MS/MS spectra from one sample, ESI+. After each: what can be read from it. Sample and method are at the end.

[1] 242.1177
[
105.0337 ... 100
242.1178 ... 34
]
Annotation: Composition C15H16NO2+; not identified further. It comes off at 5.8 min.
Peak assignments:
105.0337 = C7H5O+
242.1178 = C15H16NO2+ precursor

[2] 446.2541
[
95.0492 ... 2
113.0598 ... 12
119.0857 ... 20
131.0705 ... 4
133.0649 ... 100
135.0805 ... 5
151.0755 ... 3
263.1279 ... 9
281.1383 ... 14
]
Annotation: Likely formula C25H32O6 ([M+NH4]+, ion C25H36NO6+). It comes off at 4.8 min.
Possible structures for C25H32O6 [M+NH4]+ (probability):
0.18 Cc1ccc(C2OC3COC(c4ccc(C(C)C)cc4)OC3C(C(O)CO)O2)cc1C
0.10 Cc1ccc(C2OCC3OC(c4ccc(C(C)C)cc4)OC(C(O)CO)C3O2)cc1C
0.05 Cc1ccc(C2OC(C(O)CO)C3OC(c4ccc(C)c(C)c4)OC(C)C3O2)cc1C
0.67 something else
Peak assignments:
113.0598 = C6H9O2+
119.0857 = C9H11+
133.0649 = C9H9O+
135.0805 = C9H11O+
263.1279 = C15H19O4+
281.1383 = C15H21O5+

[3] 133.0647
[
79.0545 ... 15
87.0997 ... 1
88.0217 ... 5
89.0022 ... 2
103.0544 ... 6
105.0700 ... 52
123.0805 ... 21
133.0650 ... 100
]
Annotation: Composition C9H9O+; not identified further. It comes off at 5.2 min.
Peak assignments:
79.0545 = C6H7+ (loss of C3H2O)
103.0544 = C8H7+ (loss of CH2O)
105.0700 = C8H9+ (loss of CO)
133.0650 = C9H9O+ precursor

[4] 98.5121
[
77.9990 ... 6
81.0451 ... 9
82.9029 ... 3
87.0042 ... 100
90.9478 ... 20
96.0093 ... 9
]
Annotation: No annotation. It comes off at 4.1 min.

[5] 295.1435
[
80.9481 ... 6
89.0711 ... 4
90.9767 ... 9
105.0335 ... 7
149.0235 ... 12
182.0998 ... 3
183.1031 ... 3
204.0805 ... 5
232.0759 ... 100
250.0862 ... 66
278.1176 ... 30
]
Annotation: [M+NH4]+ of Ethyl 2-cyano-3,3-diphenylacrylate (C18H15NO2); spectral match. CCOC(=O)C(C#N)=C(c1ccccc1)c1ccccc1. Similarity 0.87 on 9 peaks. It comes off at 4.2 min.
Peak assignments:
105.0335 = C7H5O+
204.0805 = C15H10N+ (loss of C3H9NO2)
232.0759 = C16H10NO+ (loss of C2H9NO)
250.0862 = C16H12NO2+ (loss of C2H7N)
278.1176 = C18H16NO2+ (loss of NH3)

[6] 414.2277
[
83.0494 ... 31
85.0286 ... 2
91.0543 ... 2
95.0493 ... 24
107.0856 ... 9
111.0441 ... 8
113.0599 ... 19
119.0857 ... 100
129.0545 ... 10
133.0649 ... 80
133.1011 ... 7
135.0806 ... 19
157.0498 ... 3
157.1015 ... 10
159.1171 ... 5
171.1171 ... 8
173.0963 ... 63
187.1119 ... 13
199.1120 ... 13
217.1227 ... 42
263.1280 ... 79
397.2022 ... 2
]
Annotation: Composition C24H32NO5+; not identified further. It comes off at 5.5 min.
Peak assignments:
83.0494 = C5H7O+
95.0493 = C6H7O+
107.0856 = C8H11+
111.0441 = C6H7O2+
113.0599 = C6H9O2+
119.0857 = C9H11+
129.0545 = C6H9O3+
133.0649 = C9H9O+
133.1011 = C10H13+
135.0806 = C9H11O+
157.1015 = C12H13+
159.1171 = C12H15+
171.1171 = C13H15+
173.0963 = C12H13O+
187.1119 = C13H15O+
199.1120 = C14H15O+
217.1227 = C14H17O2+
263.1280 = C15H19O4+

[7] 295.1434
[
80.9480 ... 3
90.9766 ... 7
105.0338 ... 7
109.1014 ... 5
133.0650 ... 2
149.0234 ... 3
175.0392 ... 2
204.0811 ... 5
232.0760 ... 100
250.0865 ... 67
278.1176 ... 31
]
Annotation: Neutral formula C18H15NO2 ([M+NH4]+); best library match Ethyl 2-cyano-3,3-diphenylacrylate, SMILES c1ccc(C(=C(C#N)C(=O)OCC)c2ccccc2)cc1. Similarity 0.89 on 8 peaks. It comes off at 3.8 min.
Peak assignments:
105.0338 = C7H5O+
204.0811 = C15H10N+ (loss of C3H9NO2)
232.0760 = C16H10NO+ (loss of C2H9NO)
250.0865 = C16H12NO2+ (loss of C2H7N)
278.1176 = C18H16NO2+ (loss of NH3)

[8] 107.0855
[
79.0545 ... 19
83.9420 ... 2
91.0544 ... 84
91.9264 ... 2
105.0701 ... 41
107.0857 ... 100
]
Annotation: Composition C8H11+; not identified further. It comes off at 4.6 min.
Possible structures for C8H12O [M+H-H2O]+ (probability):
0.07 2,5-dimethylcyclohexa-2,4-dien-1-ol, CC1=CC=C(C)C(O)C1
0.06 1,5-dimethylcyclohexa-2,4-dien-1-ol, CC1=CC=CC(C)(O)C1
0.05 1,4-dimethylcyclohexa-2,4-dien-1-ol, CC1=CCC(C)(O)C=C1
0.82 something else
Peak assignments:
79.0545 = C6H7+ (loss of C2H4)
91.0544 = C7H7+ (loss of CH4)
107.0857 = C8H11+ precursor

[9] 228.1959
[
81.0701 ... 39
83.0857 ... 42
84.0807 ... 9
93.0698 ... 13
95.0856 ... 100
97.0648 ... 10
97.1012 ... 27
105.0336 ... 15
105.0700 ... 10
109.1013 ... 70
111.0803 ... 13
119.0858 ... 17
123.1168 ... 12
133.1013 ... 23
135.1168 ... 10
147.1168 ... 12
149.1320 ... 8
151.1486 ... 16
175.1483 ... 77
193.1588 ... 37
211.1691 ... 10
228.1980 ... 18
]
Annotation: Composition C13H26NO2+; not identified further. It comes off at 3.8 min.
Peak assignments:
81.0701 = C6H9+
83.0857 = C6H11+
84.0807 = C5H10N+
93.0698 = C7H9+
95.0856 = C7H11+
97.0648 = C6H9O+
97.1012 = C7H13+
105.0700 = C8H9+
109.1013 = C8H13+
111.0803 = C7H11O+
119.0858 = C9H11+
123.1168 = C9H15+
133.1013 = C10H13+ (loss of C3H13NO2)
135.1168 = C10H15+ (loss of C3H11NO2)
147.1168 = C11H15+ (loss of C2H11NO2)
149.1320 = C11H17+ (loss of C2H9NO2)
151.1486 = C11H19+ (loss of C2H7NO2)
175.1483 = C13H19+ (loss of 2 H2O + NH3)
193.1588 = C13H21O+ (loss of H2O + NH3)
211.1691 = C13H23O2+ (loss of NH3)
228.1980 = C13H26NO2+ precursor

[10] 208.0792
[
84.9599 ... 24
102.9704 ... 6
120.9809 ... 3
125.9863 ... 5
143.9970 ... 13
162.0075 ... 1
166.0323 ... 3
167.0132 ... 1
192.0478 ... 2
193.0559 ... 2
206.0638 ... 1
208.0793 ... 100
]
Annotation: No annotation. It comes off at 3.8 min.

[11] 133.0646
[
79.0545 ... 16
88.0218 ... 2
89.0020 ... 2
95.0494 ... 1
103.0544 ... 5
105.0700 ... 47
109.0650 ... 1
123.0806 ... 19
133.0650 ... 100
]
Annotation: Composition C9H9O+; not identified further. Likely class: Benzene and substituted derivatives. It comes off at 4.6 min.
Peak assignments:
79.0545 = C6H7+ (loss of C3H2O)
103.0544 = C8H7+ (loss of CH2O)
105.0700 = C8H9+ (loss of CO)
133.0650 = C9H9O+ precursor

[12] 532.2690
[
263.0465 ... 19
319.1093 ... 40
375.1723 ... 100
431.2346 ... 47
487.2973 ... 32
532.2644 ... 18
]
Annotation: Not annotated. It comes off at 6.1 min.

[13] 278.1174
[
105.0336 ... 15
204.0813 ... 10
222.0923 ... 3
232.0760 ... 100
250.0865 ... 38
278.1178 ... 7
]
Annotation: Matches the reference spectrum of Ethyl 2-cyano-3,3-diphenylacrylate. Formula C18H15NO2, ion [M+H]+, structure CCOC(=O)C(C#N)=C(c1ccccc1)c1ccccc1. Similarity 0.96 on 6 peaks. It comes off at 3.9 min.
Peak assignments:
105.0336 = C7H5O+
204.0813 = C15H10N+ (loss of C3H6O2)
222.0923 = C15H12NO+ (loss of C3H4O)
232.0760 = C16H10NO+ (loss of C2H6O)
250.0865 = C16H12NO2+ (loss of C2H4)
278.1178 = C18H16NO2+ precursor

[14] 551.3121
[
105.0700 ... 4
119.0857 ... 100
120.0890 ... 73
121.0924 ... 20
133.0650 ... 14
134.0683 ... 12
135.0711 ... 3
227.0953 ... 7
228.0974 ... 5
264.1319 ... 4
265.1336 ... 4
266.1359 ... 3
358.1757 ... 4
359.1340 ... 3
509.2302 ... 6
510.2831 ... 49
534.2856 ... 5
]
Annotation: No annotation. It comes off at 6.5 min.

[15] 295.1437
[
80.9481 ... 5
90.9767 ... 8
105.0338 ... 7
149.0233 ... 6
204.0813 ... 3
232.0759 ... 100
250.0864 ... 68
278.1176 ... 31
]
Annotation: [M+NH4]+ of Ethyl 2-cyano-3,3-diphenylacrylate (C18H15NO2); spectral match. CCOC(=O)C(C#N)=C(c1ccccc1)c1ccccc1. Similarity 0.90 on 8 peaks. It comes off at 4.0 min.
Peak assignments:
105.0338 = C7H5O+
204.0813 = C15H10N+ (loss of C3H9NO2)
232.0759 = C16H10NO+ (loss of C2H9NO)
250.0864 = C16H12NO2+ (loss of C2H7N)
278.1176 = C18H16NO2+ (loss of NH3)

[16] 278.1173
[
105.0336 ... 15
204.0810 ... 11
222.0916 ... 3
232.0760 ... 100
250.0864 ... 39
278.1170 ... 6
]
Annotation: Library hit: Ethyl 2-cyano-3,3-diphenylacrylate; C18H15NO2; [M+H]+; CCOC(=O)C(C#N)=C(c1ccccc1)c1ccccc1. It comes off at 4.9 min.
Peak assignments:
105.0336 = C7H5O+
204.0810 = C15H10N+ (loss of C3H6O2)
222.0916 = C15H12NO+ (loss of C3H4O)
232.0760 = C16H10NO+ (loss of C2H6O)
250.0864 = C16H12NO2+ (loss of C2H4)
278.1170 = C18H16NO2+ precursor

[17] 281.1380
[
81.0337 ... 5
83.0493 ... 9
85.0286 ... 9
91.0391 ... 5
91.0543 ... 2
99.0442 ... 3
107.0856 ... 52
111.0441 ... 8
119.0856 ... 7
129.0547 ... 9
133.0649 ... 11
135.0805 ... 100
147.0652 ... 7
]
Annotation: Composition C15H21O5+; not identified further. It comes off at 4.5 min.
Peak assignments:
81.0337 = C5H5O+
83.0493 = C5H7O+
85.0286 = C4H5O2+
91.0391 = C3H7O3+
107.0856 = C8H11+
111.0441 = C6H7O2+
119.0856 = C9H11+
129.0547 = C6H9O3+
133.0649 = C9H9O+
135.0805 = C9H11O+
147.0652 = C6H11O4+

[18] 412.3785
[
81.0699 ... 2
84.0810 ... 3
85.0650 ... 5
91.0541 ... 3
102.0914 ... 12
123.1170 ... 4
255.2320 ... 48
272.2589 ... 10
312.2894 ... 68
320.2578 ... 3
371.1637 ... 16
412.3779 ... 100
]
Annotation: Likely formula C25H49NO3 ([M+H]+, ion C25H50NO3+). It comes off at 5.2 min.
Possible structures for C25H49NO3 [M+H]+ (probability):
0.18 CCCCCCCCCCCCCC(=O)OCCN1C(C)(C)CC(O)CC1(C)C (in silico)
0.82 something else
Peak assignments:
84.0810 = C5H10N+
85.0650 = C5H9O+
91.0541 = C7H7+
102.0914 = C5H12NO+
123.1170 = C9H15+
255.2320 = C16H31O2+
272.2589 = C16H34NO2+
312.2894 = C19H38NO2+
412.3779 = C25H50NO3+ precursor

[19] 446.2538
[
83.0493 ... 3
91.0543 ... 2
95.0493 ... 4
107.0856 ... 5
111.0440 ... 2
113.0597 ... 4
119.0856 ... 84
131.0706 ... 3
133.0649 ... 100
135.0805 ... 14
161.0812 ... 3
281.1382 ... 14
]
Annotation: Likely formula C25H32O6 ([M+NH4]+, ion C25H36NO6+). It comes off at 4.9 min.
Possible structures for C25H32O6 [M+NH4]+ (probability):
0.19 Cc1ccc(C2OC3COC(c4ccc(C(C)C)cc4)OC3C(C(O)CO)O2)cc1C
0.10 Cc1ccc(C2OCC3OC(c4ccc(C(C)C)cc4)OC(C(O)CO)C3O2)cc1C
0.05 Cc1ccc(C2OC(C(O)CO)C3OC(c4ccc(C)c(C)c4)OC(C)C3O2)cc1C
0.66 something else
Peak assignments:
107.0856 = C8H11+
119.0856 = C9H11+
133.0649 = C9H9O+
135.0805 = C9H11O+
281.1382 = C15H21O5+

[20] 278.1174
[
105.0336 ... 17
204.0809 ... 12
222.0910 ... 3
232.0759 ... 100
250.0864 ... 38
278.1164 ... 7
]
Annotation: Composition C18H16NO2+; not identified further. It comes off at 4.1 min.
Peak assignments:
105.0336 = C7H5O+
204.0809 = C15H10N+ (loss of C3H6O2)
232.0759 = C16H10NO+ (loss of C2H6O)
250.0864 = C16H12NO2+ (loss of C2H4)
278.1164 = C18H16NO2+ precursor

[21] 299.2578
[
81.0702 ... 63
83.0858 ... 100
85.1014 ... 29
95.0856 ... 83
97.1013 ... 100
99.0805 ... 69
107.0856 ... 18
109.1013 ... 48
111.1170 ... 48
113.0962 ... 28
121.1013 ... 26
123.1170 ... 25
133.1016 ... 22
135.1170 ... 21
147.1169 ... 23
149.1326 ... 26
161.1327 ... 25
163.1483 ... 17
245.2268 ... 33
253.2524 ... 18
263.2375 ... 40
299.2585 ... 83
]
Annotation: Composition C18H35O3+; not identified further. It comes off at 5.7 min.
Peak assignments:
81.0702 = C6H9+
83.0858 = C6H11+
85.1014 = C6H13+
95.0856 = C7H11+
97.1013 = C7H13+
99.0805 = C6H11O+
107.0856 = C8H11+
109.1013 = C8H13+
111.1170 = C8H15+
113.0962 = C7H13O+
121.1013 = C9H13+
123.1170 = C9H15+
133.1016 = C10H13+
135.1170 = C10H15+
147.1169 = C11H15+
149.1326 = C11H17+
161.1327 = C12H17+
163.1483 = C12H19+
245.2268 = C18H29+ (loss of 3 H2O)
253.2524 = C17H33O+ (loss of CH2O2)
263.2375 = C18H31O+ (loss of 2 H2O)
299.2585 = C18H35O3+ precursor

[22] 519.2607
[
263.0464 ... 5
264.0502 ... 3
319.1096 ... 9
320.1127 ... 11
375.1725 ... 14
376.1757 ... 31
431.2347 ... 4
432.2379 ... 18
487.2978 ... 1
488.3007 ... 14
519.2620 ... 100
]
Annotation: No annotation. It comes off at 6.3 min.

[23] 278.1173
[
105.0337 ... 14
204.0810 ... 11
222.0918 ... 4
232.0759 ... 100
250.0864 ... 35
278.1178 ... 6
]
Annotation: C18H15NO2, seen as [M+H]+. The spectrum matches Ethyl 2-cyano-3,3-diphenylacrylate, CCOC(=O)C(C#N)=C(c1ccccc1)c1ccccc1 (MSI level 2). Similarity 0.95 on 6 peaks. It comes off at 4.0 min.
Peak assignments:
105.0337 = C7H5O+
204.0810 = C15H10N+ (loss of C3H6O2)
222.0918 = C15H12NO+ (loss of C3H4O)
232.0759 = C16H10NO+ (loss of C2H6O)
250.0864 = C16H12NO2+ (loss of C2H4)
278.1178 = C18H16NO2+ precursor

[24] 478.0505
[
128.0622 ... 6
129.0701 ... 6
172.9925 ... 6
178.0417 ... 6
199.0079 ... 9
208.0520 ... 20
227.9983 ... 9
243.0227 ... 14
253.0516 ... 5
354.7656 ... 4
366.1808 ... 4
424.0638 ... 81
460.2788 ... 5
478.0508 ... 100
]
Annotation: No annotation. It comes off at 6.3 min.

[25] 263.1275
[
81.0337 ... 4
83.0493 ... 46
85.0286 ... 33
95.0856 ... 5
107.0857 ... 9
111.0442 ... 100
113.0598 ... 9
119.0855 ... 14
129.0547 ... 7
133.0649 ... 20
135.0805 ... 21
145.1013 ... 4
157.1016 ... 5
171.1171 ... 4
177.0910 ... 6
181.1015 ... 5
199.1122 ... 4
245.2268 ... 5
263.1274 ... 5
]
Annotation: Composition C15H19O4+; not identified further. It comes off at 5.3 min.
Peak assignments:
81.0337 = C5H5O+
83.0493 = C5H7O+
85.0286 = C4H5O2+
95.0856 = C7H11+
107.0857 = C8H11+
111.0442 = C6H7O2+
113.0598 = C6H9O2+
119.0855 = C9H11+
129.0547 = C6H9O3+
133.0649 = C9H9O+
135.0805 = C9H11O+
157.1016 = C12H13+
171.1171 = C13H15+ (loss of C2H4O4)
177.0910 = C11H13O2+ (loss of C4H6O2)
181.1015 = C14H13+ (loss of CH6O4)
199.1122 = C14H15O+ (loss of CH2O2 + H2O)
263.1274 = C15H19O4+ precursor

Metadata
Species: Homo sapiens
MS platform: Q Exactive
Study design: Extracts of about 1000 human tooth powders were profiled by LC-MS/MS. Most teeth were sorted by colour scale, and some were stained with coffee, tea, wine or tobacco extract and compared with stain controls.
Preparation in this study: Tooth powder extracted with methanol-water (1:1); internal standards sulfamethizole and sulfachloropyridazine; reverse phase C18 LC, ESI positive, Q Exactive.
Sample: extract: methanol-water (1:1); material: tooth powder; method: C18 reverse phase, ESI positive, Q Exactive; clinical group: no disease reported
Project: phase2 1000 teeth
Accession: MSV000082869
